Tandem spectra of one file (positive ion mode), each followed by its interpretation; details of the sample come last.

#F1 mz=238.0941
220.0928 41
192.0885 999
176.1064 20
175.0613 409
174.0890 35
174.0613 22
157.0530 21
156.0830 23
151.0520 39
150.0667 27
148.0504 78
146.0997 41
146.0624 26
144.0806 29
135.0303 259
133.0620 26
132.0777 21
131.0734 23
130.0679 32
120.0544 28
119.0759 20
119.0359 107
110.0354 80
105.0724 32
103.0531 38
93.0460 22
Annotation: Ion C9H12N5O3+, likely [M+H]+ of C9H11N5O3; structure open. RT = 2.0 min.
Peak formulas, by exact mass: 192.0885: C8H10N5O+ (CH2O2 lost); 175.0613: C8H7N4O+ (CH5NO2 lost); 148.0504: C7H6N3O+ (C2H6N2O2 lost); 135.0303: C5H3N4O+ (C4H9NO2 lost); 119.0359: C5H3N4+ (C4H9NO3 lost); 110.0354: C4H4N3O+ (C5H8N2O2 lost)
Candidates for C9H11N5O3 [M+H]+, with the chance of each: 2-[(6-oxo-1,7-dihydropurin-2-yl)amino]butanoic acid, CCC(Nc1nc2nc[nH]c2c(=O)[nH]1)C(=O)O: 0.45; Sepiapterin, CC(O)C(=O)C1=Nc2c([nH]c(N)nc2=O)NC1: 0.10; CC1(O)Nc2nc3nc[nH]c3c(=O)n2C1(C)O: 0.06; not listed: 0.39

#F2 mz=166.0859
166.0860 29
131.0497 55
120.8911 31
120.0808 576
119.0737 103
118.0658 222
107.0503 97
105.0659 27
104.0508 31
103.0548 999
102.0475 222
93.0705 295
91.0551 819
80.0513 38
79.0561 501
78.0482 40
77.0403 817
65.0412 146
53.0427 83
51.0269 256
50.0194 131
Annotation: Ion formula C9H12NO2+; adduct and structure open. RT = 2.0 min.
Peak formulas, by exact mass: 166.0860: C9H12NO2+ precursor; 131.0497: C9H7O+ (H2O + NH3 lost); 120.0808: C8H10N+ (CH2O2 lost); 119.0737: C8H9N+•; 118.0658: C8H8N+ (CH4O2 lost); 107.0503: C7H7O+ (C2H5NO lost); 103.0548: C8H7+ (CH5NO2 lost); 102.0475: C8H6+•; 93.0705: C7H9+ (C2H3NO2 lost); 91.0551: C7H7+ (C2H5NO2 lost)

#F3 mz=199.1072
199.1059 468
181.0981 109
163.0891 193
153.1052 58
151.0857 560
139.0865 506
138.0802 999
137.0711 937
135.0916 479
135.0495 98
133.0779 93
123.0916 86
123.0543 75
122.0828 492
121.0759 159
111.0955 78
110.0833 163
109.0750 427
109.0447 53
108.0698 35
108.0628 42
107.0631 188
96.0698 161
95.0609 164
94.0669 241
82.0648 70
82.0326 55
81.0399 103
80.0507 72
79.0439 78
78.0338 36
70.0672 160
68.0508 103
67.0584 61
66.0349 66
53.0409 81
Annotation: Ion C9H15N2O3+, likely [M+H]+ of C9H14N2O3; structure open. RT = 1.9 min.
Peak formulas, by exact mass: 199.1059: C9H15N2O3+ precursor; 181.0981: C9H13N2O2+ (H2O lost); 139.0865: C7H11N2O+ (C2H4O2 lost); 138.0802: C7H10N2O+•; 137.0711: C7H9N2O+ (C2H6O2 lost); 135.0916: C8H11N2+ (CH2O2 + H2O lost); 123.0916: C7H11N2+ (C2H4O3 lost); 121.0759: C7H9N2+ (C2H6O3 lost); 95.0609: C5H7N2+ (C4H8O3 lost); 82.0648: C5H8N+ (C4H7NO3 lost); 80.0507: C5H6N+ (C4H9NO3 lost); 68.0508: C4H6N+ (C5H9NO3 lost); 66.0349: C4H4N+ (C5H11NO3 lost)

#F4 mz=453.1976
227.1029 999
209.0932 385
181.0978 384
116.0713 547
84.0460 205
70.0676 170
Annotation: Ion formula C20H29N4O8+; adduct and structure open. RT = 2.0 min.
Peak formulas, by exact mass: 227.1029: C10H15N2O4+; 209.0932: C10H13N2O3+; 181.0978: C9H13N2O2+; 116.0713: C5H10NO2+

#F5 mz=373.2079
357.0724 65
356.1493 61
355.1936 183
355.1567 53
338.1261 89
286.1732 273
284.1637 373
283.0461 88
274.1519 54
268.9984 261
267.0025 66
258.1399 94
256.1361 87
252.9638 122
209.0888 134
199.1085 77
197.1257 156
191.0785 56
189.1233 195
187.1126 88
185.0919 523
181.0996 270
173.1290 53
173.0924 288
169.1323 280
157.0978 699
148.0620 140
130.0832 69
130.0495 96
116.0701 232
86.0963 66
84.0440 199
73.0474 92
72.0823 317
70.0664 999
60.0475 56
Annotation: Ion C16H29N4O6+, likely [M+H]+ of C16H28N4O6; structure open. RT = 1.8 min.
Peak formulas, by exact mass: 209.0888: C5H13N4O5+ (C11H16O lost); 199.1085: C9H15N2O3+ (C7H14N2O3 lost); 197.1257: C5H17N4O4+ (C11H12O2 lost); 191.0785: C5H11N4O4+ (C11H18O2 lost); 189.1233: C8H17N2O3+ (C8H12N2O3 lost); 187.1126: C13H15O+ (C3H14N4O5 lost); 185.0919: C8H13N2O3+ (C8H16N2O3 lost); 173.1290: C8H17N2O2+; 173.0924: C7H13N2O3+; 157.0978: C7H13N2O2+; 148.0620: C5H10NO4+; 130.0495: C5H8NO3+; 116.0701: C5H10NO2+; 86.0963: C5H12N+; 84.0440: C4H6NO+; 70.0664: C4H8N+
Candidates for C16H28N4O6 [M+H]+, with the chance of each: CC(NC(=O)C(NC(=O)C1CCCN1C(=O)C(N)CO)C(C)C)C(=O)O (in silico): 0.19; not listed: 0.81

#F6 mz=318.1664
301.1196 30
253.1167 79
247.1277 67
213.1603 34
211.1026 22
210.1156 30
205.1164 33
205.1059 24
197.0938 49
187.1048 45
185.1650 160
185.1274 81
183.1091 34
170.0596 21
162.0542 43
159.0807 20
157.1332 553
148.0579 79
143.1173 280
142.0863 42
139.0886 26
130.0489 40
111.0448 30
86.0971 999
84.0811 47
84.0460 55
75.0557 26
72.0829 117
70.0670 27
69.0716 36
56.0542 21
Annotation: Ion C13H24N3O6+, likely [M+H]+ of C13H23N3O6; structure open. RT = 1.9 min.
Peak formulas, by exact mass: 197.0938: C9H13N2O3+ (C4H11NO3 lost); 185.1650: C10H21N2O+ (C3H3NO5 lost); 157.1332: C8H17N2O+ (C5H7NO5 lost); 143.1173: C7H15N2O+ (C6H9NO5 lost); 142.0863: C7H12NO2+ (C6H12N2O4 lost); 86.0971: C5H12N+; 84.0811: C5H10N+

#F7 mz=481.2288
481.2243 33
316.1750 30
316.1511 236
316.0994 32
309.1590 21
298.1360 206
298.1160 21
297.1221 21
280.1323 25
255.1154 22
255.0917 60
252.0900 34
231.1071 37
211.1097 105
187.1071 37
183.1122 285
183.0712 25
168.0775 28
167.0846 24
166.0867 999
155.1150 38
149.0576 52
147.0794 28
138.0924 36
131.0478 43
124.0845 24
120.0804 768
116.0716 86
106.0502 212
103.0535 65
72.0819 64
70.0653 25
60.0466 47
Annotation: Ion C22H33N4O8+, likely [M+H]+ of C22H32N4O8; structure open. Class: Polypeptides. RT = 1.9 min.
Peak formulas, by exact mass: 316.1511: C13H22N3O6+ (C9H11NO2 lost); 255.0917: C18H11N2+; 211.1097: C10H15N2O3+; 183.1122: C9H15N2O2+; 166.0867: C9H12NO2+; 120.0804: C8H10N+; 116.0716: C5H10NO2+; 106.0502: C3H8NO3+; 103.0535: C8H7+; 72.0819: C4H10N+

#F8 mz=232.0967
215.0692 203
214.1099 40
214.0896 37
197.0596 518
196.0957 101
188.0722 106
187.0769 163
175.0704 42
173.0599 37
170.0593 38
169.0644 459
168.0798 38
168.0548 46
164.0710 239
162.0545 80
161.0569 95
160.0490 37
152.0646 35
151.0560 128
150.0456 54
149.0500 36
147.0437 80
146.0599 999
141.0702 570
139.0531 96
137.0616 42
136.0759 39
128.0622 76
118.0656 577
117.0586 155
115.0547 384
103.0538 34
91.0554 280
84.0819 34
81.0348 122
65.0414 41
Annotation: Ion formula C13H14NO3+; adduct and structure open. RT = 1.9 min.
Peak formulas, by exact mass: 197.0596: C13H9O2+ (H2O + NH3 lost); 188.0722: C11H10NO2+ (C2H4O lost); 187.0769: C12H11O2+ (CH3NO lost); 169.0644: C12H9O+ (CH5NO2 lost); 164.0710: C9H10NO2+ (C4H4O lost); 162.0545: C9H8NO2+ (C4H6O lost); 147.0437: C9H7O2+ (C4H7NO lost); 146.0599: C9H8NO+ (C4H6O2 lost); 141.0702: C11H9+ (C2H5NO3 lost); 118.0656: C8H8N+ (C5H6O3 lost); 117.0586: C8H7N+•; 115.0547: C9H7+ (C4H7NO3 lost); 91.0554: C7H7+ (C6H7NO3 lost); 81.0348: C5H5O+ (C8H9NO2 lost)

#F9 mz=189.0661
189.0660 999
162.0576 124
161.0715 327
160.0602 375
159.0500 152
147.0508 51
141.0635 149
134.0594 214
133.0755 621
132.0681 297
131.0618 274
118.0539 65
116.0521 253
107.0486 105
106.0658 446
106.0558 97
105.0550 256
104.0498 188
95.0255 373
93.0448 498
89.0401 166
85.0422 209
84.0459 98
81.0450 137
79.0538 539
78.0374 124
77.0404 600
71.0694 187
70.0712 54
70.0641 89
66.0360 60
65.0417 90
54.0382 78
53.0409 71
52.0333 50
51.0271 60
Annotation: Ion formula C10H9N2O2+; adduct and structure open. Possibly formed in the source. RT = 2.0 min.
Peak formulas, by exact mass: 189.0660: C10H9N2O2+ precursor; 161.0715: C9H9N2O+ (CO lost); 134.0594: C8H8NO+ (C2HNO lost); 133.0755: C8H9N2+ (C2O2 lost); 132.0681: C8H8N2+•; 131.0618: C8H7N2+ (C2H2O2 lost); 107.0486: C7H7O+ (C3H2N2O lost); 106.0658: C7H8N+ (C3HNO2 lost); 104.0498: C7H6N+ (C3H3NO2 lost); 93.0448: C5H5N2+ (C5H4O2 lost); 81.0450: C4H5N2+ (C6H4O2 lost); 79.0538: C6H7+ (C4H2N2O2 lost)

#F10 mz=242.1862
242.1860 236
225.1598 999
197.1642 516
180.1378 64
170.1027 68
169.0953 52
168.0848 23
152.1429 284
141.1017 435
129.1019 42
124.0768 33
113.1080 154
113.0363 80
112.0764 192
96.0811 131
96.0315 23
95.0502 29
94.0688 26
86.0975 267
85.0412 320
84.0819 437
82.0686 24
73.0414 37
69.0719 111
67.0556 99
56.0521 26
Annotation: Ion C12H24N3O2+, likely [M+H]+ of C12H23N3O2; structure open. RT = 2.0 min.
Peak formulas, by exact mass: 242.1860: C12H24N3O2+ precursor; 225.1598: C12H21N2O2+ (NH3 lost); 197.1642: C11H21N2O+ (CH3NO lost); 180.1378: C11H18NO+ (CH6N2O lost); 152.1429: C10H18N+ (C2H6N2O2 lost); 141.1017: C7H13N2O+ (C5H11NO lost); 129.1019: C6H13N2O+ (C6H11NO lost); 113.1080: C6H13N2+ (C6H11NO2 lost); 112.0764: C6H10NO+ (C6H14N2O lost); 96.0811: C6H10N+ (C6H14N2O2 lost); 86.0975: C5H12N+ (C7H12N2O2 lost); 84.0819: C5H10N+ (C7H14N2O2 lost); 67.0556: C5H7+ (C7H17N3O2 lost)
Candidates for C12H23N3O2 [M+H]+, with the chance of each: 3-(4-aminobutyl)-6-(2-methylpropyl)piperazine-2,5-dione, CC(C)CC1NC(=O)C(CCCCN)NC1=O: 0.40; 3-(4-aminobutyl)-6-[(2S)-butan-2-yl]piperazine-2,5-dione, CCC(C)C1NC(=O)C(CCCCN)NC1=O (in silico): 0.10; not listed: 0.50

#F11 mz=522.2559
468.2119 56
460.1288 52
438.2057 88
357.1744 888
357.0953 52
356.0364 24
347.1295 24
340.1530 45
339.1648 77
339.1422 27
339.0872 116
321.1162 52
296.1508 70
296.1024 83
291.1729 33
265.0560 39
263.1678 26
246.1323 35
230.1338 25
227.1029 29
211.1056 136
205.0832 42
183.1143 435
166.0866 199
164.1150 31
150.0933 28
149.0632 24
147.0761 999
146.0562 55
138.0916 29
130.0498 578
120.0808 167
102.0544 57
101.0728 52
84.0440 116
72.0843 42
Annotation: Ion C24H36N5O8+, likely [M+H]+ of C24H35N5O8; structure open. Class: Carboxylic acids and derivatives. RT = 1.9 min.
Peak formulas, by exact mass: 468.2119: C20H30N5O8+ (C4H6 lost); 357.1744: C22H21N4O+ (C2H15NO7 lost); 205.0832: C7H13N2O5+; 183.1143: C9H15N2O2+; 166.0866: C9H12NO2+; 147.0761: C5H11N2O3+; 146.0562: C4H8N3O3+; 130.0498: C5H8NO3+; 120.0808: C8H10N+; 102.0544: C4H8NO2+; 84.0440: C4H6NO+

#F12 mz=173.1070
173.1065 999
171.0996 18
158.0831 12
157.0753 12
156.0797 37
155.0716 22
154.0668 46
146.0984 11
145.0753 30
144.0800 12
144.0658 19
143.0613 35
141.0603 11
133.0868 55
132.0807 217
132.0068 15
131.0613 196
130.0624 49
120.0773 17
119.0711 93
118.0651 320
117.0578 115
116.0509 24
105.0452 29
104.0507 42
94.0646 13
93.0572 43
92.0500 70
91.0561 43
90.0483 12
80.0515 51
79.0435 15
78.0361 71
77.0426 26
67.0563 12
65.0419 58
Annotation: Ion formula C11H13N2+; adduct and structure open. RT = 1.9 min.
Peak formulas, by exact mass: 145.0753: C9H9N2+ (C2H4 lost); 143.0613: C9H7N2+ (C2H6 lost); 132.0807: C9H10N+ (C2H3N lost); 131.0613: C8H7N2+ (C3H6 lost); 118.0651: C8H8N+ (C3H5N lost); 117.0578: C8H7N+•; 116.0509: C8H6N+ (C3H7N lost); 105.0452: C6H5N2+ (C5H8 lost); 104.0507: C7H6N+ (C4H7N lost); 94.0646: C6H8N+ (C5H5N lost); 93.0572: C6H7N+•; 92.0500: C6H6N+ (C5H7N lost)

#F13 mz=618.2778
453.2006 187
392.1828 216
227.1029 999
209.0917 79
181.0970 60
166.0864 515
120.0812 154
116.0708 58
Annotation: Ion C29H40N5O10+, likely [M+H]+ of C29H39N5O10; structure open. RT = 2.0 min.
Peak formulas, by exact mass: 392.1828: C19H26N3O6+; 227.1029: C10H15N2O4+; 209.0917: C10H13N2O3+; 181.0970: C9H13N2O2+; 166.0864: C9H12NO2+; 120.0812: C8H10N+; 116.0708: C5H10NO2+
Candidates for C29H39N5O10 [M+H]+, with the chance of each: NC(CCC(=O)O)C(=O)N1CCCC1C(=O)N1CCCC1C(=O)NC(CCC(=O)O)C(=O)NC(Cc1ccccc1)C(=O)O (in silico): 0.17; not listed: 0.83

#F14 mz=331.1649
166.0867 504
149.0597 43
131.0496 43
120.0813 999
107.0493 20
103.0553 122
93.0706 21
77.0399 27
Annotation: Ion formula C18H23N2O4+; adduct and structure open. RT = 1.9 min.
Peak formulas, by exact mass: 166.0867: C9H12NO2+ (C9H11NO2 lost); 149.0597: C9H9O2+ (C9H14N2O2 lost); 131.0496: C9H7O+; 120.0813: C8H10N+; 103.0553: C8H7+

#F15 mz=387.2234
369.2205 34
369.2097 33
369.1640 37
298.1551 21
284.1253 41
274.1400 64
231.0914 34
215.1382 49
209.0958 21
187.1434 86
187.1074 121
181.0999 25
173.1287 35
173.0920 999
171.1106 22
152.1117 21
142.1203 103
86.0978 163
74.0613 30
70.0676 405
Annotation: Ion C17H31N4O6+, likely [M+H]+ of C17H30N4O6; structure open. RT = 1.8 min.
Peak formulas, by exact mass: 284.1253: C12H18N3O5+ (C5H13NO lost); 274.1400: C11H20N3O5+ (C6H11NO lost); 215.1382: C10H19N2O3+ (C7H12N2O3 lost); 187.1434: C9H19N2O2+; 187.1074: C8H15N2O3+; 173.0920: C7H13N2O3+; 86.0978: C5H12N+

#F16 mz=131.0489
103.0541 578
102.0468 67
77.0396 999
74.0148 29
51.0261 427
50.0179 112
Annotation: Ion formula C9H7O+; adduct and structure open. RT = 1.9 min.
Peak formulas, by exact mass: 103.0541: C8H7+ (CO lost); 77.0396: C6H5+ (C3H2O lost)

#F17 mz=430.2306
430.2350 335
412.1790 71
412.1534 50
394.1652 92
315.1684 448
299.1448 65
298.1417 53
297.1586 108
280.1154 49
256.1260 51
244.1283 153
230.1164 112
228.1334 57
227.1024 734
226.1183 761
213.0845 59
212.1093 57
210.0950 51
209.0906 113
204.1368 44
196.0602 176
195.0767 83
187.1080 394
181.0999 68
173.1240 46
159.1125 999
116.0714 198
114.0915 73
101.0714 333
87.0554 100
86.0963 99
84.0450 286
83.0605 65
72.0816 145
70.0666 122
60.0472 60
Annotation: Ion C18H32N5O7+, likely [M+H]+ of C18H31N5O7; structure open. Class: Carboxylic acids and derivatives. RT = 1.9 min.
Peak formulas, by exact mass: 430.2350: C18H32N5O7+ precursor; 315.1684: C13H23N4O5+ (C5H9NO2 lost); 298.1417: C13H20N3O5+ (C5H12N2O2 lost); 280.1154: C9H18N3O7+ (C9H14N2 lost); 256.1260: C6H18N5O6+ (C12H14O lost); 244.1283: C10H18N3O4+ (C8H14N2O3 lost); 228.1334: C10H18N3O3+; 227.1024: C10H15N2O4+; 226.1183: C10H16N3O3+; 213.0845: C4H13N4O6+; 196.0602: C9H10NO4+; 195.0767: C9H11N2O3+; 187.1080: C8H15N2O3+; 159.1125: C7H15N2O2+; 116.0714: C5H10NO2+; 114.0915: C6H12NO+; 101.0714: C4H9N2O+; 87.0554: C3H7N2O+; 86.0963: C5H12N+; 84.0450: C4H6NO+; 83.0605: C4H7N2+; 72.0816: C4H10N+

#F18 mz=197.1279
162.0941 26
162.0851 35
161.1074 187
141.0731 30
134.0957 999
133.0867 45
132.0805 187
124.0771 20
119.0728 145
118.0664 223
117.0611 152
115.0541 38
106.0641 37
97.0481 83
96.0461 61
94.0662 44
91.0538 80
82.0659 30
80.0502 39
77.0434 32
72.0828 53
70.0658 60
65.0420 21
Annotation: Ion formula C10H17N2O2+; adduct and structure open. RT = 2.0 min.
Peak formulas, by exact mass: 161.1074: C10H13N2+ (2 H2O lost); 134.0957: C9H12N+ (CH5NO2 lost); 132.0805: C9H10N+ (CH7NO2 lost); 119.0728: C8H9N+•; 118.0664: C8H8N+ (C2H9NO2 lost); 94.0662: C6H8N+ (C4H9NO2 lost); 91.0538: C7H7+ (C3H10N2O2 lost); 70.0658: C4H8N+ (C6H9NO2 lost)

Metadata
Source given for the study: vinegar
Instrument: Agilent 5977B,  TripleTOF5600
Material: commercial vinegar
Project: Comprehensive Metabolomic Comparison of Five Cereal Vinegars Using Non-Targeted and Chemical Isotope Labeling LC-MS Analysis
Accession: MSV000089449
